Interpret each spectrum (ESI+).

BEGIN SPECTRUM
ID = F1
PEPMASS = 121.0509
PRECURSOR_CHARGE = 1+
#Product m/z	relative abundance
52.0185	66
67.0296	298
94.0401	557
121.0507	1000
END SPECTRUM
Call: C5H4N4, seen as [M+H]+. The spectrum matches Purine, c1ncc2nc[nH]c2n1 (MSI level 2). (Organoheterocyclic compounds > Imidazopyrimidines).
Assigned peaks: 52.0185: C3H2N+ | 67.0296: C3H3N2+ | 94.0401: C4H4N3+ | 121.0507: C5H5N4+ (precursor)

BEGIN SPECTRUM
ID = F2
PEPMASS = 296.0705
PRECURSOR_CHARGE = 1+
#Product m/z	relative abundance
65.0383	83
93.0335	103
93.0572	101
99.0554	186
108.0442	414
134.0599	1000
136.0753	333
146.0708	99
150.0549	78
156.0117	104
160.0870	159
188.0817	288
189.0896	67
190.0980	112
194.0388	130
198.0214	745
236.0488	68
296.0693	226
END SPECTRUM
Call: Neutral formula C12H13N3O4S ([M+H]+); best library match Acetyl-sulfamethoxazole, SMILES c1cc(NC(C)=O)ccc1S(=O)(=O)Nc1cc(C)on1. Compound class: Benzenoids / Benzene and substituted derivatives.
Assigned peaks: 65.0383: C5H5+ | 93.0335: C6H5O+ | 93.0572: C6H7N+• | 99.0554: C4H7N2O+ (*Nc1cc(C)on1) | 108.0442: C6H6NO+ | 134.0599: C8H8NO+ (*c1ccc(NC(C)=O)cc1) | 136.0753: C8H10NO+ (*c1ccc(NC(C)=O)cc1) | 146.0708: C8H8N3+ | 150.0549: C8H8NO2+ | 156.0117: C6H6NO2S+ | 160.0870: C9H10N3+ | 188.0817: C10H10N3O+ | 190.0980: C10H12N3O+ | 194.0388: C8H8N3OS+ | 198.0214: C8H8NO3S+ (*S(=O)(=O)c1ccc(NC(C)=O)cc1) | 236.0488: C10H10N3O2S+ | 296.0693: C12H14N3O4S+ (precursor)

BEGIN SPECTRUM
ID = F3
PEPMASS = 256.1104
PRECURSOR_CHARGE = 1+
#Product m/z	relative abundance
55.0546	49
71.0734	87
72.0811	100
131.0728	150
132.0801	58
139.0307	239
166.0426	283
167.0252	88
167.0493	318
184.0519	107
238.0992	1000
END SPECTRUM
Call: [M+H]+ of Radafaxine (C13H18ClNO2); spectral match. CC1NC(C)(C)COC1(O)c1cccc(Cl)c1. Belongs to Organoheterocyclic compounds / Oxazinanes.
Assigned peaks: 55.0546: C4H7+ | 72.0811: C4H10N+ | 131.0728: C9H9N+• | 132.0801: C9H10N+ | 139.0307: C8H8Cl+ | 167.0252: C9H8ClO+ | 167.0493: C9H10ClN+• | 184.0519: C9H11ClNO+ | 238.0992: C13H17ClNO+

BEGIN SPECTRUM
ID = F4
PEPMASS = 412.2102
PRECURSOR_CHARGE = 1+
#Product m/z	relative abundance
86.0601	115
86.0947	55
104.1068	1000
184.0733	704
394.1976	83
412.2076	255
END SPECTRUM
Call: Likely formula C17H34NO8P ([M+H]+, ion C17H35NO8P+). Class: Glycerophospholipids.
Assigned peaks: 86.0601: C4H8NO+ | 104.1068: C5H14NO+ | 184.0733: C5H15NO4P+ | 394.1976: C17H33NO7P+ | 412.2076: C17H35NO8P+ (precursor)

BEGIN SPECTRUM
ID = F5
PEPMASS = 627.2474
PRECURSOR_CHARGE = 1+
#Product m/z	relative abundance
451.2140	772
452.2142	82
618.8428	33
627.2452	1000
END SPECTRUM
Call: No annotation.

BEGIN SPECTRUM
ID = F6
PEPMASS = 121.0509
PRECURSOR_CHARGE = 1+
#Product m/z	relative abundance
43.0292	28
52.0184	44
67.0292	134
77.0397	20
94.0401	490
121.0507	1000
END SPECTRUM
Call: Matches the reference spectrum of Purine. Formula C5H4N4, ion [M+H]+, structure c1ncc2nc[nH]c2n1. (Organoheterocyclic compounds / Imidazopyrimidines). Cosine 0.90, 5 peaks.
Assigned peaks: 52.0184: C3H2N+ | 67.0292: C3H3N2+ | 94.0401: C4H4N3+ | 121.0507: C5H5N4+ (precursor)

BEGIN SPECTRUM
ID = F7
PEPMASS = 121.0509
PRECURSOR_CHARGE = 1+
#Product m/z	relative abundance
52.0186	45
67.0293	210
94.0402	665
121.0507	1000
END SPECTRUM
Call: C5H4N4, seen as [M+H]+. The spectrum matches Purine, c1ncc2nc[nH]c2n1 (MSI level 2). (Imidazopyrimidines).
Assigned peaks: 52.0186: C3H2N+ | 67.0293: C3H3N2+ | 94.0402: C4H4N3+ | 121.0507: C5H5N4+ (precursor)

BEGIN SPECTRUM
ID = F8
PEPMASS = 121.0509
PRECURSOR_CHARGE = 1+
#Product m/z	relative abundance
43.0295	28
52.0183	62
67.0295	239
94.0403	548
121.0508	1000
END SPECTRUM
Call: Neutral formula C5H4N4 ([M+H]+); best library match Purine, SMILES c1ncc2nc[nH]c2n1. Belongs to Imidazopyrimidines. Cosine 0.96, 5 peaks.
Assigned peaks: 52.0183: C3H2N+ | 67.0295: C3H3N2+ | 94.0403: C4H4N3+ | 121.0508: C5H5N4+ (precursor)

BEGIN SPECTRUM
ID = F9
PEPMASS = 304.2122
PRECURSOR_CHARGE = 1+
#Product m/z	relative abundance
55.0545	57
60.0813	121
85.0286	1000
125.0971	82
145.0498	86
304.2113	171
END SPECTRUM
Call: acylcarnitine; CAR 8:0;O; C15H29NO5; [M+H]+.
Assigned peaks: 55.0545: C4H7+ | 60.0813: C3H10N+ | 85.0286: C4H5O2+ | 145.0498: C6H9O4+ | 304.2113: C15H30NO5+ (precursor)

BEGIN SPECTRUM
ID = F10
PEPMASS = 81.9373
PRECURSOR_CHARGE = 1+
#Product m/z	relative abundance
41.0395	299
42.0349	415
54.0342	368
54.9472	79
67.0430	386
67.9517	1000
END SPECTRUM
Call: No annotation.

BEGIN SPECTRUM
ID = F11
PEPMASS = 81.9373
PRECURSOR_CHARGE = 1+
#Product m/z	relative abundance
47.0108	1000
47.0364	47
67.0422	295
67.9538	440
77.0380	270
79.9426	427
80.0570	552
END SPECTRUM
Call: No annotation.

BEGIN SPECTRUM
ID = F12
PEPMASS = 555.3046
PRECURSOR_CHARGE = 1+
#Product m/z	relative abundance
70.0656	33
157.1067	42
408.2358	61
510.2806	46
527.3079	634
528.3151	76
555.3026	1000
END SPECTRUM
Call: Likely formula C27H38N8O5 ([M+H]+, ion C27H39N8O5+). Class: Carboxylic acids and derivatives.
Assigned peaks: 70.0656: C4H8N+ | 408.2358: C18H30N7O4+ | 510.2806: C26H36N7O4+ | 527.3079: C26H39N8O4+ | 555.3026: C27H39N8O5+ (precursor)
Structure candidates for C27H38N8O5 [M+H]+, most likely first: 7% N=C(N)NCCCC1NC(=O)C(Cc2ccccc2)NC(=O)CNC(=O)C2CCCN2C(=O)C2CCCN2C1=O (in silico) | 5% N=C(N)NCCCC1NC(=O)C2CCCN2C(=O)C(Cc2ccccc2)NC(=O)CNC(=O)C2CCCN2C1=O (in silico) | 3% N=C(N)NCCCC1NC(=O)C2CCCN2C(=O)CNC(=O)C2CCCN2C(=O)C(Cc2ccccc2)NC1=O (in silico) | 85% other

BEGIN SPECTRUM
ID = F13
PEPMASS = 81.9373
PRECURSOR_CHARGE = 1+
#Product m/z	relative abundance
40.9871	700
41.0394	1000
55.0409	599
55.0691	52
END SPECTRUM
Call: Unknown.

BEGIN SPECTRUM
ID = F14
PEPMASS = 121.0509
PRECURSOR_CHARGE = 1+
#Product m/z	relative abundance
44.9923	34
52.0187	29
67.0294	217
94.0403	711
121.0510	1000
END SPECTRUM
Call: [M+H]+ of Purine (C5H4N4); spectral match. c1ncc2nc[nH]c2n1. Belongs to Organoheterocyclic compounds > Imidazopyrimidines. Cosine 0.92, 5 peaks.
Assigned peaks: 52.0187: C3H2N+ | 67.0294: C3H3N2+ | 94.0403: C4H4N3+ | 121.0510: C5H5N4+ (precursor)

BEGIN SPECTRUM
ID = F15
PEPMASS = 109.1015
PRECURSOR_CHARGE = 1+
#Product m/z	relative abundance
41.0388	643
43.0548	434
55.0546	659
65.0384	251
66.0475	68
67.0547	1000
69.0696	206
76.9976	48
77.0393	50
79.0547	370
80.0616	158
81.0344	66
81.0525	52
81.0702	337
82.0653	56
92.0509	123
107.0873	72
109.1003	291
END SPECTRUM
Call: Composition C8H13+; not identified further.
Assigned peaks: 41.0388: C3H5+ | 43.0548: C3H7+ | 55.0546: C4H7+ | 65.0384: C5H5+ | 67.0547: C5H7+ | 69.0696: C5H9+ | 79.0547: C6H7+ | 81.0702: C6H9+ | 109.1003: C8H13+ (precursor)

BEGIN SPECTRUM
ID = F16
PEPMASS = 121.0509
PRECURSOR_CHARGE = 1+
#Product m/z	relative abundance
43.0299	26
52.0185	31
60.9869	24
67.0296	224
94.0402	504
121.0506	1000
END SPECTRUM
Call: C5H4N4, seen as [M+H]+. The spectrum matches Purine, c1ncc2nc[nH]c2n1 (MSI level 2). (Organoheterocyclic compounds > Imidazopyrimidines). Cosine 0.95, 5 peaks.
Assigned peaks: 52.0185: C3H2N+ | 67.0296: C3H3N2+ | 94.0402: C4H4N3+ | 121.0506: C5H5N4+ (precursor)

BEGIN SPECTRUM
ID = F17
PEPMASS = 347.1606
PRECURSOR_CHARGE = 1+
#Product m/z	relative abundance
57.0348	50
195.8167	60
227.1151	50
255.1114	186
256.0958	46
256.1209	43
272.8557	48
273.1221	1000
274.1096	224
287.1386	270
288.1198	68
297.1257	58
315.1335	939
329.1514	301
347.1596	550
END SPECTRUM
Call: Composition C18H23N2O5+; not identified further.
Assigned peaks: 256.0958: C15H14NO3+ | 273.1221: C15H17N2O3+ | 274.1096: C18H14N2O+• | 287.1386: C16H19N2O3+ | 315.1335: C17H19N2O4+ | 347.1596: C18H23N2O5+ (precursor)

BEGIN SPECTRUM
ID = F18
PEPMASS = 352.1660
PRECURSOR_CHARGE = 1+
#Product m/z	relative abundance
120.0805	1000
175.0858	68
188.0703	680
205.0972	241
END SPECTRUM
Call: Neutral formula C20H21N3O3 ([M+H]+); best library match H-phe-trp-oh, SMILES NC(Cc1ccccc1)C(=O)NC(Cc1c[nH]c2ccccc12)C(=O)O. (Organic acids and derivatives / Carboxylic acids and derivatives).
Assigned peaks: 120.0805: C8H10N+ phenylalanine immonium | 175.0858: C10H11N2O+ | 188.0703: C11H10NO2+ (*C(Cc1c[nH]c2ccccc12)C(=O)O) | 205.0972: C11H13N2O2+ (*NC(Cc1c[nH]c2ccccc12)C(=O)O)

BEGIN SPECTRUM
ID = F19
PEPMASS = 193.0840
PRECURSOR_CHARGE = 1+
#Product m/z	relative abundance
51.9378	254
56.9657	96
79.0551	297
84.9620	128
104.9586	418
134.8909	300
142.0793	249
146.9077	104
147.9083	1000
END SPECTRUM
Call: Not annotated.

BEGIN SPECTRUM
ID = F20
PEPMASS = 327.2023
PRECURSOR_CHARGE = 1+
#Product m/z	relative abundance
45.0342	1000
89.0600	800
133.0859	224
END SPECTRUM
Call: heptaethylene glycol, OCCOCCOCCOCCOCCOCCOCCO; C14H30O8, [M+H]+. No standard was run. Class: Organooxygen compounds.
Assigned peaks: 45.0342: C2H5O+ | 89.0600: C4H9O2+ (*CCOCCO) | 133.0859: C6H13O3+ (*CCOCCOCCO)
Structure candidates for C14H30O8 [M+H]+, most likely first: 92% heptaethylene glycol, OCCOCCOCCOCCOCCOCCOCCO | 8% other

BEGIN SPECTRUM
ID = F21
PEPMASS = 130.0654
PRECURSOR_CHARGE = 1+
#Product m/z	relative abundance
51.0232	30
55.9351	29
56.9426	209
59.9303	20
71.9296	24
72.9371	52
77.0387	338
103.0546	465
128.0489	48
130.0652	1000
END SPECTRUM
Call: Composition C9H8N+; not identified further.
Assigned peaks: 51.0232: C4H3+ | 77.0387: C6H5+ | 103.0546: C8H7+ | 130.0652: C9H8N+ (precursor)

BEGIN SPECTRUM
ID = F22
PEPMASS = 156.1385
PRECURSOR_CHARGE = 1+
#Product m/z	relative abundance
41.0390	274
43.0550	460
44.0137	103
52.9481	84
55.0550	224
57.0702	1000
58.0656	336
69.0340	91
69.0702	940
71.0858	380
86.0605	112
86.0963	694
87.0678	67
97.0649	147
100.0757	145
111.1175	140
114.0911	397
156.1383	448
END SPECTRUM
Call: Likely formula C9H17NO ([M+H]+, ion C9H18NO+).
Assigned peaks: 41.0390: C3H5+ | 43.0550: C3H7+ | 44.0137: CH2NO+ | 55.0550: C4H7+ | 57.0702: C4H9+ | 58.0656: C3H8N+ | 69.0340: C4H5O+ | 69.0702: C5H9+ | 71.0858: C5H11+ | 86.0605: C4H8NO+ | 86.0963: C5H12N+ | 97.0649: C6H9O+ | 100.0757: C5H10NO+ | 111.1175: C8H15+ | 114.0911: C6H12NO+ | 156.1383: C9H18NO+ (precursor)

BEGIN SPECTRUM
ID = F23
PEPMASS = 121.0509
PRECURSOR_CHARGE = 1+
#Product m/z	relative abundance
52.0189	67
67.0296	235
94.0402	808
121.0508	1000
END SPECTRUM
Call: [M+H]+ of Purine (C5H4N4); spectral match. c1nc2cncnc2[nH]1. Belongs to Imidazopyrimidines.
Assigned peaks: 52.0189: C3H2N+ | 67.0296: C3H3N2+ | 94.0402: C4H4N3+ | 121.0508: C5H5N4+ (precursor)

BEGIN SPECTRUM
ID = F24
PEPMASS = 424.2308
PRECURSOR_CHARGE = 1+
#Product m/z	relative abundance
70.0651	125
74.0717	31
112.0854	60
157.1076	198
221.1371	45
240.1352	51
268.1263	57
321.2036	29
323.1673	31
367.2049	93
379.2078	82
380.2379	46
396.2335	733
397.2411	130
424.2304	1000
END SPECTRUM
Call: Likely formula C18H29N7O5 ([M+H]+, ion C18H30N7O5+). Class: Carboxylic acids and derivatives.
Assigned peaks: 70.0651: C4H8N+ | 157.1076: C6H13N4O+ | 321.2036: C15H25N6O2+ | 379.2078: C17H27N6O4+ | 396.2335: C17H30N7O4+ | 424.2304: C18H30N7O5+ (precursor)
Structure candidates for C18H29N7O5 [M+H]+, most likely first: 18% N=C(N)NCCCC1NC(=O)C2CCCN2C(=O)C2CC(O)CN2C(=O)CNC1=O (in silico) | 4% N=C(N)NCCCC1NC(=O)C2CC(O)CN2C(=O)CNC(=O)C2CCCN2C1=O (in silico) | 78% other

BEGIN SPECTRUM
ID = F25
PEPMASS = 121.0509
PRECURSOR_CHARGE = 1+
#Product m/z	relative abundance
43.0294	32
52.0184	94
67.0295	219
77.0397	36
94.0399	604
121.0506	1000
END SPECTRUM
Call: Putatively Purine (C5H4N4, [M+H]+): c1ncc2nc[nH]c2n1. (Organoheterocyclic compounds / Imidazopyrimidines). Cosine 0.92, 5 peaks.
Assigned peaks: 52.0184: C3H2N+ | 67.0295: C3H3N2+ | 94.0399: C4H4N3+ | 121.0506: C5H5N4+ (precursor)

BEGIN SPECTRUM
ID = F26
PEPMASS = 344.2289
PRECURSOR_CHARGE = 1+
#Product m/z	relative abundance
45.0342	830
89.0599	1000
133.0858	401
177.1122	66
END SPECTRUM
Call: heptaethylene glycol, OCCOCCOCCOCCOCCOCCOCCO; C14H30O8, [M+NH4]+. No standard was run. Class: Organooxygen compounds.
Assigned peaks: 45.0342: C2H5O+ | 89.0599: C4H9O2+ (*CCOCCO) | 133.0858: C6H13O3+ (*CCOCCOCCO) | 177.1122: C8H17O4+ (*CCOCCOCCOCCO)
Structure candidates for C14H30O8 [M+NH4]+, most likely first: 96% heptaethylene glycol, OCCOCCOCCOCCOCCOCCOCCO | 4% other

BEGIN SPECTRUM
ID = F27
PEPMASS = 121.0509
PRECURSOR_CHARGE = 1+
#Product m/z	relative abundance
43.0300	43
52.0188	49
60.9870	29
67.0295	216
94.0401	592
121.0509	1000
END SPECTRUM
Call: C5H4N4, seen as [M+H]+. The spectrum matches Purine, c1ncc2nc[nH]c2n1 (MSI level 2). Belongs to Imidazopyrimidines. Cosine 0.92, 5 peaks.
Assigned peaks: 52.0188: C3H2N+ | 67.0295: C3H3N2+ | 94.0401: C4H4N3+ | 121.0509: C5H5N4+ (precursor)

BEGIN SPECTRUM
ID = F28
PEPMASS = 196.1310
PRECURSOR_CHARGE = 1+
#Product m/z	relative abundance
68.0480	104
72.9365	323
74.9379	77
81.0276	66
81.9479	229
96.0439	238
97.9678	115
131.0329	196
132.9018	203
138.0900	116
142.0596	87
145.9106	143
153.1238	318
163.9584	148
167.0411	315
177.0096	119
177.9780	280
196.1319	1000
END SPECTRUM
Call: No confident match or formula.

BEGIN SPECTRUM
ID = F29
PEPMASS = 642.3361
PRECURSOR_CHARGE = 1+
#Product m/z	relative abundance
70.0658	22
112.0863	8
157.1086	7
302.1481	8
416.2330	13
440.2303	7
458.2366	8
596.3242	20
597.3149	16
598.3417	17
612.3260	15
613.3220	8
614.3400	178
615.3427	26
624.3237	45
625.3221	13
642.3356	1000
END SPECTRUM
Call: Ion C36H42F2N7O2+; neutral C36H41F2N7O2, RDBE 19; structure open.
Assigned peaks: 70.0658: C4H8N+ | 112.0863: C5H10N3+ | 157.1086: C6H13N4O+ | 416.2330: C26H30N3O2+ | 458.2366: C24H30F2N5O2+ | 596.3242: C35H41FN6O2+• | 597.3149: C35H39F2N6O+ | 612.3260: C35H40F2N7O+ | 614.3400: C35H42F2N7O+ | 624.3237: C36H40F2N7O+ | 642.3356: C36H42F2N7O2+ (precursor)

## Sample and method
Species: Homo sapiens
Instrument: 6545 Q-TOF LC/MS
Dose: 15 uL injection
Dataset: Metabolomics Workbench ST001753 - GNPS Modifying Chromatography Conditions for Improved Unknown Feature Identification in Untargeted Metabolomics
